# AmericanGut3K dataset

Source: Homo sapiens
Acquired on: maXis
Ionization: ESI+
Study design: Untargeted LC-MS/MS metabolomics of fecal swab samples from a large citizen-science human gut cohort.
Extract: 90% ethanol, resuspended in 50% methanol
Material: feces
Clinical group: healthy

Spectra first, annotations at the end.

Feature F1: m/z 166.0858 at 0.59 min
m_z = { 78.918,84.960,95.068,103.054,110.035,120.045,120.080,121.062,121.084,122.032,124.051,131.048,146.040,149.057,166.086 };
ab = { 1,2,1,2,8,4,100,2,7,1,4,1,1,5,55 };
label = ["","","","","","C7H6NO+","C8H10N+ phenylalanine immonium","","","","","","","","C9H12NO2+ precursor"]
Feature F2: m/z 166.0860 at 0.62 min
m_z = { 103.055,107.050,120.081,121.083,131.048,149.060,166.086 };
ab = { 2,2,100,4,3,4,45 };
label = ["C8H7+","C7H7O+","C8H10N+","","C9H7O+","C9H9O2+","C9H12NO2+ precursor"]
Feature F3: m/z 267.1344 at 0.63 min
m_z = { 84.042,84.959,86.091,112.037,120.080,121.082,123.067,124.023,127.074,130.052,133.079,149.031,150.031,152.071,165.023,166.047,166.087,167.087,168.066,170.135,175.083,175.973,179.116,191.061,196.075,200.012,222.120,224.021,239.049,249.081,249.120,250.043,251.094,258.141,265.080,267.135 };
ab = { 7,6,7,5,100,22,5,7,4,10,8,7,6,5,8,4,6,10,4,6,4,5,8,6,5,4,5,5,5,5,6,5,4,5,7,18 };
label = ["","","","","C8H10N+","","","","","C8H6N2+•","","","","C8H10NO2+","","","","","","","","","C10H15N2O+","","C13H10NO+","","","","","","","","","","","C13H19N2O4+ precursor"]
Feature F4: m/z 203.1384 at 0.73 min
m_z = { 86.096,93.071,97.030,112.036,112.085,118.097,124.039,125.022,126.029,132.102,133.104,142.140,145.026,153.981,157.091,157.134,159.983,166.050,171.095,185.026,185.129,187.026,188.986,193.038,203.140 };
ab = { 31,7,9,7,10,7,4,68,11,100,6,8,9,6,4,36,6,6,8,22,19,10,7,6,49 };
label = ["C5H12N+","C7H9+","","","","","","","","C6H14NO2+","","","","","","C8H17N2O+","","","","","C9H17N2O2+","","","","C9H19N2O3+ precursor"]
Feature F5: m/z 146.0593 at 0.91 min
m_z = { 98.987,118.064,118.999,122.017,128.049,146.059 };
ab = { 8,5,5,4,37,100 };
label = ["","C8H8N+","","","C9H6N+","C9H8NO+ precursor"]
Feature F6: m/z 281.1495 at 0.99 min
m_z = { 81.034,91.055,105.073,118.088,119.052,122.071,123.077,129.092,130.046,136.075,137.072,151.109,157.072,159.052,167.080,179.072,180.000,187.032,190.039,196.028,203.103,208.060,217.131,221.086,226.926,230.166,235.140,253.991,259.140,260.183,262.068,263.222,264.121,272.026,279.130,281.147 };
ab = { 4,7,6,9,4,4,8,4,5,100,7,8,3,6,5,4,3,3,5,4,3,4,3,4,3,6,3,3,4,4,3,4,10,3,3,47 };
label = ["C5H5O+","C7H7+","","","","","","","","C8H10NO+","","","","","C8H11N2O2+","","","","","","","","","","","","","","","","","","C14H18NO4+","","","C14H21N2O4+ precursor"]
Feature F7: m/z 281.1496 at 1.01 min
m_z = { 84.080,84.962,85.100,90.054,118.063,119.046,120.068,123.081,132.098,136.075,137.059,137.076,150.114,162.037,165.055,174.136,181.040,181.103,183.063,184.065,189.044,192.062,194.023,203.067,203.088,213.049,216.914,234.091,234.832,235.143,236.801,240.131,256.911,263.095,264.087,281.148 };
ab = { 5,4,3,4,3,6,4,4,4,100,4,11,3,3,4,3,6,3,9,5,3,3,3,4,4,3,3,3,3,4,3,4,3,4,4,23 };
label = ["C5H10N+","","","C3H8NO2+","","","","","","C8H10NO+","C8H9O2+","","","","C9H9O3+","","","","","","","","","","","","","","","C13H19N2O2+","","","","","","C14H21N2O4+ precursor"]
Feature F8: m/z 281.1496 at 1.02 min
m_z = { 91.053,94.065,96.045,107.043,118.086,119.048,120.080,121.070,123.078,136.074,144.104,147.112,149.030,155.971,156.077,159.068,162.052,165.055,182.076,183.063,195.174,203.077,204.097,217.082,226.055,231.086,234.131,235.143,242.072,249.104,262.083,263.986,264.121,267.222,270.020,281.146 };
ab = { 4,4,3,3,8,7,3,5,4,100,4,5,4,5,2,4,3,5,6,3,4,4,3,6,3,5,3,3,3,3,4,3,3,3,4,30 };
label = ["","C6H8N+","","","C5H12NO2+","C8H7O+","","","","C8H10NO+","","C6H15N2O2+","","","","","","","","","","","","","","","","","","","","","","","","C14H21N2O4+ precursor"]
Feature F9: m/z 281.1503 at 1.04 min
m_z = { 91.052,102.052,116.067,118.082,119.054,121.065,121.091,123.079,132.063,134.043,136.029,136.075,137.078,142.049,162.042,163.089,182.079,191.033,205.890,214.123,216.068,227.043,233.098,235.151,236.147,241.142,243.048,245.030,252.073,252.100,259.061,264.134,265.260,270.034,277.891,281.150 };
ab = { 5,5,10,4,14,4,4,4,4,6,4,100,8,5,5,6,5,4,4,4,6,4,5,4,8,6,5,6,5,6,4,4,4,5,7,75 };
label = ["","","","","","","","","","","","C8H10NO+","","C6H8NO3+","","","","","","","","","","","","C13H21O4+","","","","","","","","","","C14H21N2O4+ precursor"]
Feature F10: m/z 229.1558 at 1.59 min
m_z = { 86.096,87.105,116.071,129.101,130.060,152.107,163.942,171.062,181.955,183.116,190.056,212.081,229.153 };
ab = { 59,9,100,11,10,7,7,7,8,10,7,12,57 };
label = ["C5H12N+","","C5H10NO2+","C6H13N2O+","","C9H14NO+","","","","","","","C11H21N2O3+ precursor"]
Feature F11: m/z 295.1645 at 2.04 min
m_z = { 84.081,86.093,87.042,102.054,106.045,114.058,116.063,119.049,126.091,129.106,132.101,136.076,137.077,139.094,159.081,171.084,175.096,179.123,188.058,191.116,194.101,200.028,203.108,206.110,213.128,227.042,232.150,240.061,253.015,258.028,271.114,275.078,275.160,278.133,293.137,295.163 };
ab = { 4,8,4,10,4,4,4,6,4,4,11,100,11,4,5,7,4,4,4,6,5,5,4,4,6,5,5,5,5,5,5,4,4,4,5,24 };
label = ["C5H10N+","","","C4H8NO2+","","","","C8H7O+","C7H12NO+","","C6H14NO2+","C8H10NO+","","","C11H11O+","","C8H15O4+","","","C11H15N2O+","","","","","","","","","","","","","","","","C15H23N2O4+ precursor"]
Feature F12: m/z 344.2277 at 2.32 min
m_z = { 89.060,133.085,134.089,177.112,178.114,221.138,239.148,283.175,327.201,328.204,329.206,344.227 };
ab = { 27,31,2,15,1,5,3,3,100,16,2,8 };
label = ["C4H9O2+","","","","","","","","C14H31O8+","","","C14H34NO8+ precursor"]
Feature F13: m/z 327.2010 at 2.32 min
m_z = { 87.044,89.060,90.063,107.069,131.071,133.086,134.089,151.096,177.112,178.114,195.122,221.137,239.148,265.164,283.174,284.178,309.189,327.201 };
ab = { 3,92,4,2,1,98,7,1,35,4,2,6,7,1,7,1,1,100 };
label = ["","C4H9O2+","","","","","","","","","","C10H21O5+","C10H23O6+","","C12H27O7+","","","C14H31O8+ precursor"]
Feature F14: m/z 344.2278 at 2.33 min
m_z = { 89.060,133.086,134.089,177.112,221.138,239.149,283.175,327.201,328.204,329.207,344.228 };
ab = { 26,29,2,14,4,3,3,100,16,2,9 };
label = ["C4H9O2+","","","","","","","C14H31O8+","","","C14H34NO8+ precursor"]
Feature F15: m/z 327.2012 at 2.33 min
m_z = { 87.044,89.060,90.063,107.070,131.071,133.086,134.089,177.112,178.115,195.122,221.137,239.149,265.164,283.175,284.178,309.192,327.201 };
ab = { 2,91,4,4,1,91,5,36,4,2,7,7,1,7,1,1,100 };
label = ["","C4H9O2+","","","","","","","","","C10H21O5+","C10H23O6+","","C12H27O7+","","","C14H31O8+ precursor"]
Feature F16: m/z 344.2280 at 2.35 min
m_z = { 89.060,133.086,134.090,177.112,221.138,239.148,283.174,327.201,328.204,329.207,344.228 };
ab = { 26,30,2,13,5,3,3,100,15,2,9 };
label = ["C4H9O2+","","","","","","","C14H31O8+","","","C14H34NO8+ precursor"]
Feature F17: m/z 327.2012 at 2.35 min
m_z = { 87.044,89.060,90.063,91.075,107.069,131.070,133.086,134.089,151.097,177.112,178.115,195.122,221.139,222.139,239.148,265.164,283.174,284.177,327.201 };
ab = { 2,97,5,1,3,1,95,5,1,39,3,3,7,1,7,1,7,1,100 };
label = ["","C4H9O2+","","","","","","","","","","","C10H21O5+","","C10H23O6+","","C12H27O7+","","C14H31O8+ precursor"]
Feature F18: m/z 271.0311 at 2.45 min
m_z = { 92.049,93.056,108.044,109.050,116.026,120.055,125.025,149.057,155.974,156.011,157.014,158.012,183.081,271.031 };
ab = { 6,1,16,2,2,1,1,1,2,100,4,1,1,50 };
label = ["C6H6N+","","C6H6NO+","","","","","","","C6H6NO2S+","","","","C9H11N4O2S2+ precursor"]

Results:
F1 (166.0858): Phenylalanine, NC(Cc1ccccc1)C(=O)O; C9H11NO2, [M+H]+. No standard was run. Class: Carboxylic acids and derivatives.
Chance of each structure for C9H11NO2 [M+H]+: Phenylalanine, NC(Cc1ccccc1)C(=O)O, p=0.91; none of these, p=0.09
F2 (166.0860): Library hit: Phenylalanine; C9H11NO2; [M+H]+; NC(Cc1ccccc1)C(=O)O. A positional isomer or stereoisomer could give the same spectrum.
F3 (267.1344): C13H19N2O4+; most likely C13H18N2O4 as [M+H]+. No structure assigned. Class: Carboxylic acids and derivatives.
F4 (203.1384): C9H19N2O3+; most likely C9H18N2O3 as [M+H]+. No structure assigned. Class: Carboxylic acids and derivatives.
Chance of each structure for C9H18N2O3 [M+H]+: Ala-Leu, CC(C)CC(NC(=O)C(C)N)C(=O)O, p=0.43; Ala-Ile, CCC(C)C(NC(=O)C(C)N)C(=O)O, p=0.23; H-Beta-Ala-Leu-OH, CC(C)CC(NC(=O)CCN)C(=O)O, p=0.05; none of these, p=0.29
F5 (146.0593): The ion is C9H8NO+.
F6 (281.1495): C14H21N2O4+; most likely C14H20N2O4 as [M+H]+. No structure assigned. Class: Carboxylic acids and derivatives.
Chance of each structure for C14H20N2O4 [M+H]+: Tyrosyl-Valine, CC(C)C(NC(=O)C(N)Cc1ccc(O)cc1)C(=O)O, p=0.21; CCCC(NC(=O)C(N)Cc1ccc(O)cc1)C(=O)O (in silico), p=0.05; none of these, p=0.74
F7 (281.1496): C14H21N2O4+; most likely C14H20N2O4 as [M+H]+. No structure assigned. Class: Carboxylic acids and derivatives.
F8 (281.1496): C14H21N2O4+; most likely C14H20N2O4 as [M+H]+. No structure assigned.
Chance of each structure for C14H20N2O4 [M+H]+: Tyrosyl-Valine, CC(C)C(NC(=O)C(N)Cc1ccc(O)cc1)C(=O)O, p=0.10; CCCC(N)C(=O)NC(Cc1ccc(O)cc1)C(=O)O, p=0.05; CCCC(NC(=O)C(N)Cc1ccc(O)cc1)C(=O)O (in silico), p=0.04; none of these, p=0.81
F9 (281.1503): C14H21N2O4+; most likely C14H20N2O4 as [M+H]+. No structure assigned. Class: Carboxylic acids and derivatives.
Chance of each structure for C14H20N2O4 [M+H]+: Tyrosyl-Valine, CC(C)C(NC(=O)C(N)Cc1ccc(O)cc1)C(=O)O, p=0.15; none of these, p=0.85
F10 (229.1558): C11H21N2O3+; most likely C11H20N2O3 as [M+H]+. No structure assigned.
Chance of each structure for C11H20N2O3 [M+H]+: H-Ile-Pro-OH, CCC(C)C(N)C(=O)N1CCCC1C(=O)O, p=0.18; Leucylproline, CC(C)CC(N)C(=O)N1CCCC1C(=O)O, p=0.14; none of these, p=0.68
F11 (295.1645): C15H23N2O4+; most likely C15H22N2O4 as [M+H]+. No structure assigned. Class: Carboxylic acids and derivatives.
F12 (344.2277): heptaethylene glycol, OCCOCCOCCOCCOCCOCCOCCO; C14H30O8, [M+NH4]+. No standard was run.
Chance of each structure for C14H30O8 [M+NH4]+: heptaethylene glycol, OCCOCCOCCOCCOCCOCCOCCO, p=0.97; none of these, p=0.03
F13 (327.2010): The ion is C14H31O8+. Class: Organooxygen compounds.
F14 (344.2278): heptaethylene glycol, OCCOCCOCCOCCOCCOCCOCCO; C14H30O8, [M+NH4]+. No standard was run. Class: Organooxygen compounds.
Chance of each structure for C14H30O8 [M+NH4]+: heptaethylene glycol, OCCOCCOCCOCCOCCOCCOCCO, p=0.97; none of these, p=0.03
F15 (327.2012): The ion is C14H31O8+. Class: Organooxygen compounds.
F16 (344.2280): heptaethylene glycol, OCCOCCOCCOCCOCCOCCOCCO; C14H30O8, [M+NH4]+. No standard was run. Class: Organooxygen compounds.
Chance of each structure for C14H30O8 [M+NH4]+: heptaethylene glycol, OCCOCCOCCOCCOCCOCCOCCO, p=0.97; none of these, p=0.03
F17 (327.2012): The ion is C14H31O8+.
F18 (271.0311): Putatively sulfamethizole (C9H10N4O2S2, [M+H]+): n1nc(C)sc1NS(=O)(=O)c1ccc(N)cc1 Regioisomers cannot be ruled out by MS2.
